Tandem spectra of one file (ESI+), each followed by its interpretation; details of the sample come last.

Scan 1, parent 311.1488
117.0698: 20 "C9H9+"
131.0855: 36 "C10H11+"
145.0649: 26 "C10H9O+"
159.0806: 86 "C11H11O+"
163.0755: 14 "C10H11O2+"
173.0962: 45 "C12H13O+"
177.0912: 43 "C11H13O2+"
187.0754: 84
191.1067: 41 "C12H15O2+"
201.0910: 48 "C13H13O2+"
205.0861: 77 "C12H13O3+"
209.1169: 23 "C12H17O3+"
219.1018: 100 "C13H15O3+ (C3H8O3 lost)"
229.0862: 18 "C14H13O3+ (C2H10O3 lost)"
233.1172: 24 "C14H17O3+ (C2H6O3 lost)"
247.0965: 91 "C14H15O4+ (C2H8O2 lost)"
251.1274: 46 "C14H19O4+ (C2H4O2 lost)"
279.1225: 28 "C15H19O5+ (CH4O lost)"
What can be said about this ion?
C16H23O6+; most likely C16H22O6 as [M+H]+. No structure assigned. (p = 0.95). Observed at 9.0 min.
Possible structures for C16H22O6 [M+H]+ (probability): 12% COC(=O)CCc1oc(CCCC(C)=O)c(C)c1C(=O)OC; 3% trimethyl 6,7-dimethylidenecyclooctane-1,1,4-tricarboxylate, C=C1CC(C(=O)OC)CCC(C(=O)OC)(C(=O)OC)CC1=C; 85% other

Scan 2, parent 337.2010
119.0856: 27 "C9H11+"
133.1013: 22 "C10H13+"
145.1013: 23
185.1328: 25 "C14H17+"
195.1169: 23
199.1117: 24
209.1328: 45 "C16H17+"
213.1273: 31
227.1431: 83 "C16H19O+"
237.1279: 34 "C17H17O+"
245.1537: 34 "C16H21O2+ (C3H8O3 lost)"
255.1377: 100 "C17H19O2+ (C2H10O3 lost)"
259.1694: 27 "C17H23O2+ (C2H6O3 lost)"
273.1482: 76 "C17H21O3+ (C2H8O2 lost)"
287.1639: 51 "C18H23O3+ (CH6O2 lost)"
305.1745: 53 "C18H25O4+ (CH4O lost)"
319.1907: 24 "C19H27O4+ (H2O lost)"
337.2007: 33 "precursor"
Annotation?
The ion is C19H29O5+. (p = 1.00). Observed at 8.9 min.

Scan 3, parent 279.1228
117.0698: 37 "C9H9+"
131.0855: 32 "C10H11+"
145.0648: 49 "C10H9O+"
159.0805: 100 "C11H11O+"
163.0755: 10 "C10H11O2+"
173.0597: 14 "C11H9O2+"
173.0960: 12 "C12H13O+"
177.0910: 28 "C11H13O2+"
187.0753: 90 "C12H11O2+ (C3H8O3 lost)"
191.0705: 9 "C11H11O3+ (C4H8O2 lost)"
191.1065: 24 "C12H15O2+ (C3H4O3 lost)"
205.0860: 58 "C12H13O3+ (C3H6O2 lost)"
215.0703: 15 "C13H11O3+ (C2H8O2 lost)"
219.1019: 71 "C13H15O3+ (C2H4O2 lost)"
219.1367: 24
247.0969: 32 "C14H15O4+ (CH4O lost)"
251.1278: 12 "C14H19O4+ (CO lost)"
279.1230: 11 "precursor"
What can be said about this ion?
The ion is C15H19O5+. (p = 1.00). Observed at 9.0 min.

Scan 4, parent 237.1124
105.0698: 16 "C8H9+"
107.0856: 24 "C8H11+"
117.0699: 17 "C9H9+"
121.1013: 18 "C9H13+"
131.0856: 40 "C10H11+"
135.0804: 38 "C9H11O+"
149.0962: 42 "C10H13O+ (C3H4O3 lost)"
159.0806: 48 "C11H11O+ (C2H6O3 lost)"
159.1169: 25 "C12H15+ (CH2O4 lost)"
163.0754: 75 "C10H11O2+ (C3H6O2 lost)"
163.1118: 22 "C11H15O+ (C2H2O3 lost)"
177.0912: 100 "C11H13O2+ (C2H4O2 lost)"
177.1273: 32
187.0755: 19
205.0862: 29
205.1225: 38
209.1172: 31 "C12H17O3+ (CO lost)"
237.1118: 35 "precursor"
Best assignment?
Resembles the [M+H-H2O]+ spectrum of artemisinin (CC1CCC2C(C)C(=O)OC3OC4(C)CCC1C32OO4, m/z 265.1434); the precursor differs by -C2H4. That gives C13H17O4+. The scaffold is a hypothesis. Observed at 9.1 min.

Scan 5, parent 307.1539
81.0701: 34 "C6H9+"
107.0856: 37 "C8H11+"
109.0648: 33 "C7H9O+"
119.0856: 43 "C9H11+"
133.1013: 41 "C10H13+"
145.1011: 35
149.0598: 37 "C9H9O2+"
159.1167: 38 "C12H15+"
173.0964: 35 "C12H13O+"
173.1329: 31 "C13H17+"
187.1118: 51 "C13H15O+"
201.1272: 39 "C14H17O+"
215.1069: 52 "C14H15O2+ (C3H8O3 lost)"
229.1222: 88 "C15H17O2+ (C2H6O3 lost)"
247.1330: 100 "C15H19O3+ (C2H4O2 lost)"
275.1277: 37 "C16H19O4+ (CH4O lost)"
289.1798: 44
307.1526: 52 "precursor"
Annotation?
The ion is C17H23O5+. (p = 1.00). Observed at 9.0 min.

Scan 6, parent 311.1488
131.0855: 17 "C10H11+"
145.1012: 10
159.0805: 30 "C11H11O+"
163.0754: 19 "C10H11O2+"
173.0962: 23 "C12H13O+"
175.1118: 9 "C12H15O+"
177.0911: 38 "C11H13O2+"
187.0754: 23
191.1067: 17 "C12H15O2+"
201.0910: 25 "C13H13O2+"
205.0860: 100 "C12H13O3+"
209.1171: 12 "C12H17O3+"
219.1018: 34 "C13H15O3+ (C3H8O3 lost)"
233.1171: 10 "C14H17O3+ (C2H6O3 lost)"
247.0964: 30 "C14H15O4+ (C2H8O2 lost)"
251.1276: 37 "C14H19O4+ (C2H4O2 lost)"
279.1227: 30 "C15H19O5+ (CH4O lost)"
279.1584: 9
Best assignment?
C16H23O6+; most likely C16H22O6 as [M+H]+. No structure assigned. (p = 0.96). Observed at 8.9 min.
Possible structures for C16H22O6 [M+H]+ (probability): 12% COC(=O)CCc1oc(CCCC(C)=O)c(C)c1C(=O)OC; 3% trimethyl 6,7-dimethylidenecyclooctane-1,1,4-tricarboxylate, C=C1CC(C(=O)OC)CCC(C(=O)OC)(C(=O)OC)CC1=C; 85% other

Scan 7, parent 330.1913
105.0699: 5 "C8H9+"
119.0856: 10 "C9H11+"
143.0856: 8 "C11H11+"
147.0805: 13 "C10H11O+"
161.0962: 14 "C11H13O+"
171.0805: 8 "C12H11O+"
175.0754: 14 "C11H11O2+"
179.1068: 4 "C11H15O2+"
189.0910: 36
203.1068: 6 "C13H15O2+"
207.1017: 16
217.0862: 35 "C13H13O3+"
221.1174: 26 "C13H17O3+"
231.1018: 10 "C14H15O3+ (C2H13NO3 lost)"
239.1278: 10 "C13H19O4+ (C3H9NO2 lost)"
249.1122: 100 "C14H17O4+ (C2H11NO2 lost)"
267.1224: 8 "C14H19O5+ (C2H9NO lost)"
281.1382: 38 "C15H21O5+ (CH7NO lost)"
What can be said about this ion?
C16H28NO6+; most likely C16H24O6 as [M+NH4]+. No structure assigned. (p = 1.00). Observed at 9.1 min.

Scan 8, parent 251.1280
91.0543: 39 "C7H7+"
117.0699: 34 "C9H9+"
131.0855: 72 "C10H11+"
133.1011: 29 "C10H13+"
145.1013: 32
149.0962: 45 "C10H13O+"
159.0806: 100 "C11H11O+ (C3H8O3 lost)"
159.1168: 30 "C12H15+ (C2H4O4 lost)"
173.0965: 33 "C12H13O+ (C2H6O3 lost)"
173.1325: 31 "C13H17+ (CH2O4 lost)"
177.0912: 84 "C11H13O2+ (C3H6O2 lost)"
177.1639: 33
191.1069: 78 "C12H15O2+ (C2H4O2 lost)"
191.1430: 57
219.1022: 50 "C13H15O3+ (CH4O lost)"
219.1377: 44
233.1177: 33 "C14H17O3+ (H2O lost)"
251.1280: 44 "precursor"
What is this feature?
The ion is C14H19O4+. (p = 1.00). Observed at 9.1 min.

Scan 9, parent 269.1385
93.0699: 8 "C7H9+"
105.0699: 10 "C8H9+"
107.0855: 10 "C8H11+"
117.0699: 11 "C9H9+"
131.0855: 24 "C10H11+"
135.0804: 42 "C9H11O+"
149.0962: 30 "C10H13O+"
159.0805: 21 "C11H11O+"
159.1168: 10 "C12H15+"
163.0754: 23 "C10H11O2+"
177.0911: 71 "C11H13O2+ (C3H8O3 lost)"
187.0752: 10 "C12H11O2+ (C2H10O3 lost)"
191.1066: 22 "C12H15O2+ (C2H6O3 lost)"
195.1016: 100 "C11H15O3+ (C3H6O2 lost)"
205.0861: 33 "C12H13O3+ (C2H8O2 lost)"
209.1170: 47 "C12H17O3+ (C2H4O2 lost)"
219.1017: 8 "C13H15O3+ (CH6O2 lost)"
237.1122: 76 "C13H17O4+ (CH4O lost)"
Annotation?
The ion is C14H21O5+. (p = 1.00). Observed at 9.0 min.

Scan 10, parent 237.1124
107.0856: 16 "C8H11+"
117.0699: 21 "C9H9+"
131.0855: 34 "C10H11+"
135.0804: 31 "C9H11O+"
149.0961: 30 "C10H13O+ (C3H4O3 lost)"
159.0806: 31 "C11H11O+ (C2H6O3 lost)"
159.1169: 17 "C12H15+ (CH2O4 lost)"
163.0754: 49 "C10H11O2+ (C3H6O2 lost)"
163.1118: 16 "C11H15O+ (C2H2O3 lost)"
177.0911: 100 "C11H13O2+ (C2H4O2 lost)"
177.1271: 32
191.1066: 16 "C12H15O2+ (CH2O2 lost)"
195.1016: 33 "C11H15O3+ (C2H2O lost)"
205.0862: 52 "C12H13O3+ (CH4O lost)"
205.1223: 48
209.1171: 20 "C12H17O3+ (CO lost)"
219.1378: 14
237.1123: 36 "precursor"
Which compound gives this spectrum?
The ion is C13H17O4+. Possibly formed in the source. (p = 1.00) May be an in-source fragment of scan 9. Observed at 8.9 min.

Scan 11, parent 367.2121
159.0806: 21 "C11H11O+"
183.1168: 31 "C14H15+"
187.0756: 21 "C12H11O2+"
187.1114: 19 "C13H15O+"
197.1321: 23 "C15H17+"
201.1276: 22 "C14H17O+"
211.1120: 24
225.1276: 57
229.1223: 46
243.1379: 64
253.1223: 45 "C17H17O2+"
257.1533: 26 "C17H21O2+"
271.1326: 78 "C17H19O3+ (C3H12O3 lost)"
275.1640: 50 "C17H23O3+ (C3H8O3 lost)"
285.1484: 25 "C18H21O3+ (C2H10O3 lost)"
303.1583: 100 "C18H23O4+ (C2H8O2 lost)"
317.1746: 20 "C19H25O4+ (CH6O2 lost)"
335.1848: 32 "C19H27O5+ (CH4O lost)"
What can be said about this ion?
C20H31O6+; most likely C20H30O6 as [M+H]+. No structure assigned. (p = 0.94). Observed at 9.0 min.

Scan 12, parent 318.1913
117.0699: 6 "C9H9+"
131.0856: 10 "C10H11+"
135.0804: 9 "C9H11O+"
149.0962: 12 "C10H13O+"
159.0806: 16 "C11H11O+"
161.0962: 9 "C11H13O+"
163.0755: 9 "C10H11O2+"
177.0911: 68
187.0754: 10 "C12H11O2+"
191.1066: 24 "C12H15O2+"
193.1224: 5 "C12H17O2+"
205.0861: 34 "C12H13O3+"
209.1173: 40 "C12H17O3+"
219.1018: 10 "C13H15O3+ (C2H13NO3 lost)"
225.1486: 5 "C13H21O3+ (C2H7NO3 lost)"
237.1122: 100 "C13H17O4+ (C2H11NO2 lost)"
269.1383: 10 "C14H21O5+ (CH7NO lost)"
287.1487: 15 "C14H23O6+ (CH5N lost)"
Identity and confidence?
C15H28NO6+; most likely C15H24O6 as [M+NH4]+. No structure assigned. Likely class: Fatty Acyls. (p = 1.00). Observed at 8.9 min.

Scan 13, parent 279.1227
117.0698: 12 "C9H9+"
131.0856: 20 "C10H11+"
145.0648: 16 "C10H9O+"
145.1012: 13
149.0962: 9 "C10H13O+"
159.0806: 39 "C11H11O+"
163.0754: 19 "C10H11O2+"
173.0961: 21 "C12H13O+"
177.0911: 34 "C11H13O2+"
187.0754: 36 "C12H11O2+ (C3H8O3 lost)"
191.1065: 15 "C12H15O2+ (C3H4O3 lost)"
201.0909: 16 "C13H13O2+ (C2H6O3 lost)"
205.0860: 100 "C12H13O3+ (C3H6O2 lost)"
219.1018: 35 "C13H15O3+ (C2H4O2 lost)"
219.1359: 8
247.0965: 35 "C14H15O4+ (CH4O lost)"
251.1277: 24 "C14H19O4+ (CO lost)"
279.1229: 10 "precursor"
Best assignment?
The ion is C15H19O5+. (p = 1.00). Observed at 8.9 min.

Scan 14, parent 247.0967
117.0698: 22 "C9H9+"
131.0856: 76 "C10H11+"
145.0648: 33 "C10H9O+"
145.1011: 28
159.0806: 100 "C11H11O+ (C3H4O3 lost)"
159.1168: 38 "C12H15+ (C2O4 lost)"
163.0754: 27 "C10H11O2+ (C4H4O2 lost)"
169.1012: 18 "C13H13+ (CH2O4 lost)"
173.0963: 34 "C12H13O+ (C2H2O3 lost)"
173.1324: 20
177.0914: 22 "C11H13O2+ (C3H2O2 lost)"
187.0755: 72 "C12H11O2+ (C2H4O2 lost)"
187.1117: 46
205.0861: 89 "C12H13O3+ (C2H2O lost)"
215.1068: 27
219.1017: 47 "C13H15O3+ (CO lost)"
229.1223: 20
247.0963: 53 "precursor"
What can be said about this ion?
The ion is C14H15O4+. (p = 1.00) May be an in-source fragment of scan 13. Observed at 9.0 min.

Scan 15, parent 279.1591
131.0855: 21 "C10H11+"
145.0649: 17 "C10H9O+"
145.1013: 15
159.0806: 33 "C11H11O+"
159.1169: 21 "C12H15+"
161.0963: 11 "C11H13O+"
173.0962: 14 "C12H13O+"
177.0911: 15 "C11H13O2+"
187.0755: 31
187.1115: 14 "C13H15O+ (C3H8O3 lost)"
201.1276: 17 "C14H17O+ (C2H6O3 lost)"
205.0859: 21 "C12H13O3+ (C4H10O lost)"
219.1038: 24
219.1381: 100 "C14H19O2+ (C2H4O2 lost)"
247.0964: 18
247.1328: 16 "C15H19O3+ (CH4O lost)"
261.1482: 10 "C16H21O3+ (H2O lost)"
279.1587: 53 "precursor"
What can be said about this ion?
The ion is C16H23O4+. (p = 1.00). Observed at 8.9 min.

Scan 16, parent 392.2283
145.0648: 5 "C10H9O+"
159.0805: 16 "C11H11O+"
177.0911: 7 "C11H13O2+"
187.0754: 32 "C12H11O2+"
191.1066: 14 "C12H15O2+"
201.0911: 4 "C13H13O2+"
203.1066: 7 "C13H15O2+"
205.0860: 4 "C12H13O3+"
219.1018: 44
223.1328: 5
233.1173: 20
235.1327: 4
247.0965: 23
251.1277: 67
279.1225: 57 "C15H19O5+"
283.1537: 100 "C15H23O5+"
311.1485: 23 "C16H23O6+ (C2H11NO2 lost)"
343.1756: 5 "C17H27O7+ (CH7NO lost)"
Identity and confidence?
C18H34NO8+; most likely C18H30O8 as [M+NH4]+. No structure assigned. (p = 0.99). Observed at 9.0 min.

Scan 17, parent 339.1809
115.0390: 15 "C5H7O3+"
145.1013: 12
155.0855: 11 "C12H11+"
159.0805: 19 "C11H11O+"
173.0962: 70 "C12H13O+"
183.0805: 14 "C13H11O+"
187.1118: 35 "C13H15O+"
197.0962: 27
201.0910: 44
215.1069: 71
225.0912: 21 "C15H13O2+"
229.1227: 13 "C15H17O2+"
233.1173: 33 "C14H17O3+"
243.1016: 53 "C15H15O3+ (C3H12O3 lost)"
247.1328: 84 "C15H19O3+ (C3H8O3 lost)"
257.1170: 12 "C16H17O3+ (C2H10O3 lost)"
275.1276: 100 "C16H19O4+ (C2H8O2 lost)"
307.1535: 20 "C17H23O5+ (CH4O lost)"
What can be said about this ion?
C18H27O6+; most likely C18H26O6 as [M+H]+. No structure assigned. (p = 0.91). Observed at 9.0 min.

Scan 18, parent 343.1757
117.0698: 17 "C9H9+"
131.0856: 17 "C10H11+"
145.0649: 16 "C10H9O+"
159.0806: 62 "C11H11O+"
173.0961: 18 "C12H13O+"
177.0911: 34 "C11H13O2+"
187.0754: 75 "C12H11O2+"
191.1067: 45 "C12H15O2+"
201.0910: 17
205.0861: 62
209.1170: 19 "C12H17O3+"
219.1018: 97
223.1325: 13 "C13H19O3+"
233.1173: 44 "C14H17O3+"
247.0965: 54 "C14H15O4+ (C3H12O3 lost)"
251.1277: 90 "C14H19O4+ (C3H8O3 lost)"
279.1224: 57 "C15H19O5+ (C2H8O2 lost)"
283.1537: 100 "C15H23O5+ (C2H4O2 lost)"
Identity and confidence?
C17H27O7+; most likely C17H26O7 as [M+H]+. No structure assigned. (p = 0.94). Observed at 9.1 min.

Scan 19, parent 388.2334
169.1014: 8 "C13H13+"
211.1122: 14 "C15H15O+"
215.1069: 18
229.1225: 29
239.1066: 11
247.1325: 12
257.1171: 36 "C16H17O3+"
261.1483: 25 "C16H21O3+"
263.1281: 8
265.1435: 11
271.1332: 8 "C17H19O3+"
275.1275: 18 "C16H19O4+"
279.1589: 8 "C16H23O4+"
289.1434: 100 "C17H21O4+ (C2H13NO3 lost)"
289.1790: 9 "C18H25O3+ (CH9NO4 lost)"
307.1536: 75 "C17H23O5+ (C2H11NO2 lost)"
321.1697: 16 "C18H25O5+ (CH9NO2 lost)"
339.1803: 27 "C18H27O6+ (CH7NO lost)"
What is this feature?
C19H34NO7+; most likely C19H30O7 as [M+NH4]+. No structure assigned. (p = 0.97). Observed at 9.0 min.

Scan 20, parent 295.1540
119.0856: 14 "C9H11+"
143.0855: 14 "C11H11+"
157.1011: 18 "C12H13+"
161.0964: 18 "C11H13O+"
175.1119: 27 "C12H15O+"
185.0961: 17 "C13H13O+"
189.1274: 27 "C13H17O+"
193.1221: 17 "C12H17O2+"
203.1067: 34 "C13H15O2+ (C3H8O3 lost)"
217.1225: 42 "C14H17O2+ (C2H6O3 lost)"
221.1170: 15 "C13H17O3+ (C3H6O2 lost)"
231.1017: 18 "C14H15O3+ (C2H8O2 lost)"
235.1328: 66 "C14H19O3+ (C2H4O2 lost)"
245.1170: 18 "C15H17O3+ (CH6O2 lost)"
249.1484: 100 "C15H21O3+ (CH2O2 lost)"
263.1277: 75 "C15H19O4+ (CH4O lost)"
277.1434: 23 "C16H21O4+ (H2O lost)"
295.1534: 50 "precursor"
Best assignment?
C16H23O5+; most likely C16H22O5 as [M+H]+. No structure assigned. (p = 0.86). Observed at 9.0 min.

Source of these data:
Source given for the study: environmental samples
Mass spectrometer: Q Exactive
Sample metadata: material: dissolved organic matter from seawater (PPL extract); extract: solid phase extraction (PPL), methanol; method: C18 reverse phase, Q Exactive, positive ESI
Dataset: Lab ETNP 2017 and 2018
